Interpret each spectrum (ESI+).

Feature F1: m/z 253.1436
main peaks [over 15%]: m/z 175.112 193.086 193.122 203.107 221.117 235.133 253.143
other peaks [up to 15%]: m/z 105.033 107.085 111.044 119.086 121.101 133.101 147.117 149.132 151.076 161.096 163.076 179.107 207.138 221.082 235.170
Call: The ion is C14H21O4+. It comes off at 1028 s.
Peaks:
m/z 253.143 C14H21O4+ (precursor)
m/z 235.133 C14H19O3+
m/z 221.117 C13H17O3+
m/z 207.138 C13H19O2+
m/z 203.107 C13H15O2+
m/z 193.122 C12H17O2+
m/z 193.086 C11H13O3+
m/z 179.107 C11H15O2+
m/z 175.112 C12H15O+
m/z 163.076 C10H11O2+
m/z 161.096 C11H13O+
m/z 151.076 C9H11O2+
m/z 149.132 C11H17+
m/z 147.117 C11H15+
m/z 133.101 C10H13+
m/z 121.101 C9H13+
m/z 119.086 C9H11+
m/z 111.044 C6H7O2+
m/z 107.085 C8H11+
m/z 105.033 C7H5O+

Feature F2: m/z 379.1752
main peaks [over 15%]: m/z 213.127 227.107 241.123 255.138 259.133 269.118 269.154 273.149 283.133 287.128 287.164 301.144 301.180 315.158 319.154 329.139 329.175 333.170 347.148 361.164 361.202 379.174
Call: C20H27O7+; most likely C20H26O7 as [M+H]+. No structure assigned. It comes off at 1027 s.
Peaks:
m/z 379.174 C20H27O7+ (precursor)
m/z 361.164 C20H25O6+
m/z 347.148 C19H23O6+
m/z 333.170 C19H25O5+
m/z 329.139 C19H21O5+
m/z 319.154 C18H23O5+
m/z 301.180 C19H25O3+
m/z 301.144 C18H21O4+
m/z 287.164 C18H23O3+
m/z 287.128 C17H19O4+
m/z 283.133 C18H19O3+
m/z 273.149 C17H21O3+
m/z 269.154 C18H21O2+
m/z 269.118 C17H17O3+
m/z 259.133 C16H19O3+
m/z 255.138 C17H19O2+
m/z 241.123 C16H17O2+
m/z 227.107 C15H15O2+
m/z 213.127 C15H17O+

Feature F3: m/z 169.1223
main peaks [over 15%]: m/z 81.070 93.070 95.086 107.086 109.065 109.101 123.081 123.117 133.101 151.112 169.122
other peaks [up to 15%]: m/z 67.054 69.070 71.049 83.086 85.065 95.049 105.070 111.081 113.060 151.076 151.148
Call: The ion is C10H17O2+. Possibly formed in the source. It comes off at 1027 s.
Peaks:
m/z 169.122 C10H17O2+ (precursor)
m/z 151.112 C10H15O+
m/z 133.101 C10H13+
m/z 123.117 C9H15+
m/z 123.081 C8H11O+
m/z 113.060 C6H9O2+
m/z 111.081 C7H11O+
m/z 109.101 C8H13+
m/z 109.065 C7H9O+
m/z 107.086 C8H11+
m/z 105.070 C8H9+
m/z 95.086 C7H11+
m/z 95.049 C6H7O+
m/z 93.070 C7H9+
m/z 85.065 C5H9O+
m/z 83.086 C6H11+
m/z 81.070 C6H9+
m/z 71.049 C4H7O+
m/z 69.070 C5H9+
m/z 67.054 C5H7+

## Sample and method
Listed for the study as a whole: Synechococcus, environmental samples
MS platform: Q Exactive HF
Preparation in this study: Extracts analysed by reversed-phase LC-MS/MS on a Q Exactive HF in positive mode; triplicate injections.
Method: positive mode LC-MS/MS, Q Exactive HF
Study: DOM Interlab-LCMS 2021 - Lab24
